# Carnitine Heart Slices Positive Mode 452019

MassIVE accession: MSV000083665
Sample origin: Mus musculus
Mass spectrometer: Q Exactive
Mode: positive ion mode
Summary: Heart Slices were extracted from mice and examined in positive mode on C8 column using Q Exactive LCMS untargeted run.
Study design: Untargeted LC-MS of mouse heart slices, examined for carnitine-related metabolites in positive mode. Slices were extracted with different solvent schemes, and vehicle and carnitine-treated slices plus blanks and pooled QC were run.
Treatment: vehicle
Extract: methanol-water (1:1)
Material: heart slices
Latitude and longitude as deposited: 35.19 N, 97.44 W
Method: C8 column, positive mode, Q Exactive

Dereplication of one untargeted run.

{"title": 1, "rt_s": 284, "z": "1+", "prec_mz": 190.1086, "ions": {"66.034": [23, "C4H4N+"], "67.030": [29, "C3H3N2+"], "80.050": [26, "C5H6N+"], "81.045": [22, "C4H5N2+"], "95.061": [16, "C5H7N2+ (loss of C4H5N3)"], "107.061": [60, "C6H7N2+ (loss of C3H5N3)"], "108.056": [29, "C5H6N3+ (loss of C4H6N2)"], "109.076": [19, "C6H9N2+ (loss of C3H3N3)"], "110.072": [28, "C5H8N3+ (loss of C4H4N2)"], "122.071": [27, "C6H8N3+ (loss of C3H4N2)"], "134.071": [15, "C7H8N3+ (loss of C2H4N2)"], "147.067": [14, "C7H7N4+ (loss of C2H5N)"], "148.087": [70, "C8H10N3+ (loss of CH2N2)"], "149.082": [100, "C7H9N4+ (loss of C2H3N)"], "150.090": 21, "150.103": [15, "C8H12N3+ (loss of CN2)"], "173.082": [17, "C9H9N4+ (loss of NH3)"], "190.109": [68, "C9H12N5+ precursor"]}}
Composition C9H12N5+; not identified further.

{"title": 2, "rt_s": 286, "z": "1+", "prec_mz": 622.6122, "ions": {"55.055": [6, "C4H7+"], "57.071": [11, "C4H9+"], "67.055": [13, "C5H7+"], "69.071": [6, "C5H9+"], "79.055": [9, "C6H7+"], "81.070": [11, "C6H9+"], "82.066": [17, "C5H8N+"], "86.097": 14, "91.055": [7, "C7H7+"], "93.070": [6, "C7H9+"], "95.086": [9, "C7H11+"], "125.000": 9, "184.073": 41, "252.268": 7, "264.268": [100, "C18H34N+"], "265.272": 19, "282.278": 10, "604.605": [8, "C40H78NO2+ (loss of H2O)"]}}
Fragments are those of a ceramide. Mass fits Cer 18:1;O2/22:0, C40H79NO3, as [M+H]+. Double-bond positions are not determined.

{"title": 3, "rt_s": 289, "z": "1+", "prec_mz": 243.1348, "ions": {"56.050": [11, "C3H6N+"], "57.071": [13, "C4H9+"], "67.055": [14, "C5H7+"], "69.070": [13, "C5H9+"], "81.045": [11, "C4H5N2+"], "81.070": [20, "C6H9+"], "95.086": [19, "C7H11+"], "120.056": [20, "C6H6N3+"], "134.071": [11, "C7H8N3+"], "159.066": [10, "C8H7N4+ (loss of C4H8N2)"], "161.082": [100, "C8H9N4+ (loss of C4H6N2)"], "163.098": [10, "C8H11N4+ (loss of C4H4N2)"], "175.097": [12, "C9H11N4+ (loss of C3H4N2)"], "200.093": [13, "C10H10N5+ (loss of C2H5N)"], "202.109": [78, "C10H12N5+ (loss of C2H3N)"], "220.120": 14, "241.120": 15, "243.137": [35, "C12H15N6+ precursor"]}}
Composition C12H15N6+; not identified further. This ion alone may not settle the call.

{"title": 4, "rt_s": 292, "z": "1+", "prec_mz": 140.0818, "ions": {"56.050": [12, "C3H6N+ (loss of C3H4N2O)"], "57.045": [11, "C2H5N2+ (loss of C4H5NO)"], "57.936": 5, "58.029": [28, "C2H4NO+ (loss of C4H6N2)"], "70.066": [6, "C4H8N+ (loss of C2H2N2O)"], "71.061": [5, "C3H7N2+ (loss of C3H3NO)"], "81.045": [5, "C4H5N2+ (loss of C2H5NO)"], "83.061": [4, "C4H7N2+ (loss of C2H3NO)"], "95.061": [6, "C5H7N2+ (loss of CH3NO)"], "97.076": [6, "C5H9N2+ (loss of HNCO)"], "98.072": [100, "C4H8N3+ (loss of C2H2O)"], "99.056": [27, "C4H7N2O+ (loss of C2H3N)"], "99.075": 5, "116.972": 17, "118.967": 4, "122.071": [54, "C6H8N3+ (loss of H2O)"], "138.103": 14, "140.082": [56, "C6H10N3O+ precursor"]}}
Likely formula C6H9N3O ([M+H]+, ion C6H10N3O+).

{"title": 5, "rt_s": 296, "z": "1+", "prec_mz": 128.1182, "ions": {"56.050": [9, "C3H6N+ (loss of C3H8N2)"], "57.045": [12, "C2H5N2+ (loss of C4H9N)"], "58.066": [9, "C3H8N+ (loss of C3H6N2)"], "59.061": [30, "C2H7N2+ (loss of C4H7N)"], "60.045": 9, "68.050": [13, "C4H6N+ (loss of C2H8N2)"], "70.066": [54, "C4H8N+ (loss of C2H6N2)"], "81.045": 18, "82.066": [21, "C5H8N+ (loss of CH6N2)"], "83.061": [11, "C4H7N2+ (loss of C2H7N)"], "84.045": 46, "84.081": [19, "C5H10N+ (loss of CH4N2)"], "85.076": [28, "C4H9N2+ (loss of C2H5N)"], "86.060": 10, "109.076": 10, "111.092": [100, "C6H11N2+ (loss of NH3)"], "126.103": 29, "128.118": [14, "C6H14N3+ precursor"]}}
Composition C6H14N3+; not identified further.

{"title": 6, "rt_s": 298, "z": "1+", "prec_mz": 297.2418, "ions": {"55.055": [48, "C4H7+"], "57.071": [65, "C4H9+"], "67.055": [70, "C5H7+"], "69.070": [65, "C5H9+"], "71.086": [48, "C5H11+"], "79.055": [36, "C6H7+"], "81.070": [100, "C6H9+"], "83.086": [47, "C6H11+"], "91.055": [30, "C7H7+"], "93.070": [57, "C7H9+"], "95.086": [98, "C7H11+"], "107.086": [40, "C8H11+"], "109.102": [49, "C8H13+"], "119.086": [28, "C9H11+"], "121.101": [37, "C9H13+"], "133.102": [24, "C10H13+"], "135.117": [34, "C10H15+"], "279.232": [71, "C18H31O2+ (loss of H2O)"]}}
Composition C18H33O3+; not identified further.

{"title": 7, "rt_s": 298, "z": "1+", "prec_mz": 233.1502, "ions": {"56.050": [71, "C3H6N+"], "67.055": [54, "C5H7+"], "81.045": [51, "C4H5N2+"], "91.055": [58, "C7H7+"], "93.070": [61, "C7H9+"], "95.061": [57, "C5H7N2+"], "97.076": [51, "C5H9N2+"], "109.076": [64, "C6H9N2+"], "110.072": [84, "C5H8N3+"], "112.087": [56, "C5H10N3+"], "122.071": [62, "C6H8N3+"], "124.087": [77, "C6H10N3+"], "134.071": [57, "C7H8N3+ (loss of C4H9N3)"], "136.087": [69, "C7H10N3+ (loss of C4H7N3)"], "148.086": [58, "C8H10N3+ (loss of C3H7N3)"], "149.082": [75, "C7H9N4+ (loss of C4H8N2)"], "151.097": [72, "C7H11N4+ (loss of C4H6N2)"], "233.153": [100, "C11H17N6+ precursor"]}}
Composition C11H17N6+; not identified further. This ion alone may not settle the call.

{"title": 8, "rt_s": 299, "z": "1+", "prec_mz": 110.0715, "ions": {"54.035": [1, "C3H4N+ (loss of C2H4N2)"], "56.050": [2, "C3H6N+ (loss of C2H2N2)"], "66.035": [1, "C4H4N+ (loss of CH4N2)"], "67.055": 1, "68.050": [13, "C4H6N+ (loss of CH2N2)"], "69.045": [19, "C3H5N2+ (loss of C2H3N)"], "70.066": [11, "C4H8N+ (loss of CN2)"], "71.061": [2, "C3H7N2+ (loss of C2HN)"], "81.045": [2, "C4H5N2+ (loss of CH3N)"], "82.066": 2, "83.061": [6, "C4H7N2+ (loss of HCN)"], "84.081": 1, "88.005": 5, "93.045": [2, "C5H5N2+ (loss of NH3)"], "94.065": 1, "95.061": 2, "108.056": 2, "110.072": 100}}
Composition C5H8N3+; not identified further.

{"title": 9, "rt_s": 303, "z": "1+", "prec_mz": 876.7991, "ions": {"67.055": [82, "C5H7+"], "69.070": [53, "C5H9+"], "71.086": [40, "C5H11+"], "79.055": [32, "C6H7+"], "81.070": [89, "C6H9+"], "83.086": [38, "C6H11+"], "93.070": [37, "C7H9+"], "95.086": [84, "C7H11+"], "109.101": [34, "C8H13+"], "121.101": [22, "C9H13+"], "184.073": 20, "575.503": [31, "C37H67O4+"], "576.506": 20, "577.518": 100, "578.522": 44, "579.532": 23, "603.536": [62, "C39H71O4+"], "604.539": 24}}
triacylglycerol; TG 52:2; C55H102O6; [M+NH4]+.

{"title": 10, "rt_s": 304, "z": "1+", "prec_mz": 167.0926, "ions": {"56.050": [7, "C3H6N+"], "59.061": [5, "C2H7N2+"], "81.045": [6, "C4H5N2+ (loss of C3H6N2O)"], "81.070": 4, "83.061": [14, "C4H7N2+ (loss of C3H4N2O)"], "97.076": [5, "C5H9N2+ (loss of C2H2N2O)"], "98.072": [5, "C4H8N3+ (loss of C3H3NO)"], "107.061": [8, "C6H7N2+ (loss of CH4N2O)"], "109.076": [6, "C6H9N2+ (loss of CH2N2O)"], "110.072": 4, "120.081": 8, "122.071": [10, "C6H8N3+ (loss of CH3NO)"], "124.087": [61, "C6H10N3+ (loss of HNCO)"], "125.082": [100, "C5H9N4+ (loss of C2H2O)"], "126.086": 5, "148.087": 7, "165.114": 11, "167.093": [13, "C7H11N4O+ precursor"]}}
Likely formula C7H10N4O ([M+H]+, ion C7H11N4O+). Likely class: Organonitrogen compounds.
Candidates for C7H10N4O [M+H]+, with the chance of each: CC(=O)Nc1nc(C)nc(C)n1 (in silico): 0.06 | CC(=O)Nc1nnc(C)c(C)n1 (in silico): 0.05 | N-[6-(methylamino)pyrimidin-4-yl]acetamide, CNc1cc(NC(C)=O)ncn1: 0.04 | not listed: 0.85

{"title": 11, "rt_s": 306, "z": "1+", "prec_mz": 762.5990, "ions": {"60.081": [6, "C3H10N+"], "71.074": 3, "73.047": 1, "86.097": [29, "C5H12N+"], "87.100": 2, "98.984": 4, "104.107": 2, "125.000": [21, "C2H6O4P+"], "184.073": [100, "C5H15NO4P+"], "185.077": 9, "186.078": 1}}
Lipid: PC 34:0 (C42H84NO8P, [M+H]+). Sum composition; the individual chains are not resolved.

{"title": 12, "rt_s": 309, "z": "1+", "prec_mz": 220.1190, "ions": {"56.050": [29, "C3H6N+"], "95.061": [43, "C5H7N2+"], "97.076": [26, "C5H9N2+"], "98.072": [29, "C4H8N3+"], "109.076": [29, "C6H9N2+"], "110.072": [48, "C5H8N3+"], "112.087": [44, "C5H10N3+"], "122.072": [33, "C6H8N3+ (loss of C4H6N2O)"], "124.087": [27, "C6H10N3+ (loss of C4H4N2O)"], "134.072": [27, "C7H8N3+ (loss of C3H6N2O)"], "136.087": [49, "C7H10N3+ (loss of C3H4N2O)"], "137.082": [100, "C6H9N4+ (loss of C4H5NO)"], "161.082": [45, "C8H9N4+ (loss of C2H5NO)"], "177.113": 30, "178.109": [45, "C8H12N5+ (loss of C2H2O)"], "179.093": [76, "C8H11N4O+ (loss of C2H3N)"], "218.141": 31, "220.118": [45, "C10H14N5O+ precursor"]}}
Ion formula probably C10H14N5O+. This ion alone may not settle the call.
